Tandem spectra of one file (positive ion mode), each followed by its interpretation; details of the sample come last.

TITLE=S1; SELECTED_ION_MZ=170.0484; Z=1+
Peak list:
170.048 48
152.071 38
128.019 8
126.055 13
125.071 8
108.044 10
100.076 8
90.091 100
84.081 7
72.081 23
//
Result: Likely formula C4H11NO4S ([M+H]+, ion C4H12NO4S+). Likely class: Organic sulfuric acids and derivatives. Retention 20 s.
Assigned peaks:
  72.081 C4H10N+ loss of H2O4S
  90.091 C4H12NO+ loss of SO3
  170.048 C4H12NO4S+ (precursor)

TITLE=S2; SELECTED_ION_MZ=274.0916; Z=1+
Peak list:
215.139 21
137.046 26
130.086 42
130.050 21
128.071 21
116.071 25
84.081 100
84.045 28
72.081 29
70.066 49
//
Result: Tentative composition C11H16NO7+. Retention 20 s.
Assigned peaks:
  70.066 C4H8N+
  72.081 C4H10N+
  84.045 C4H6NO+
  84.081 C5H10N+
  116.071 C5H10NO2+
  128.071 C6H10NO2+
  130.050 C5H8NO3+
  130.086 C6H12NO2+
  137.046 C7H7NO2+•

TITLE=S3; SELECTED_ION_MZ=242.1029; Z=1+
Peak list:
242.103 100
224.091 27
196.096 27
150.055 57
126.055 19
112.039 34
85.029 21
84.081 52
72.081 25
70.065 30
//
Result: Composition C11H16NO5+; not identified further. Retention 21 s.
Assigned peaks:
  70.065 C4H8N+
  72.081 C4H10N+
  84.081 C5H10N+
  85.029 C4H5O2+
  112.039 C5H6NO2+
  126.055 C6H8NO2+
  150.055 C8H8NO2+ loss of C3H8O3
  196.096 C10H14NO3+ loss of CH2O2
  224.091 C11H14NO4+ loss of H2O
  242.103 C11H16NO5+ (precursor)

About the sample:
Sample origin: Mus musculus
MS platform: Q Exactive
Preparation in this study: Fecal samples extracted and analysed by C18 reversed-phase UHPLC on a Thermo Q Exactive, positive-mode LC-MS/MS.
Treatment: control (no sleep disruption)
Time: day 2 of sleep disruption
Latitude and longitude as deposited: 42.06 N, 87.67 W
Medium: regular chow diet
Material: feces
Strain: C57BL/6N
Method: C18 RP UHPLC, Q Exactive, positive mode
Study: ONR MouseStudy
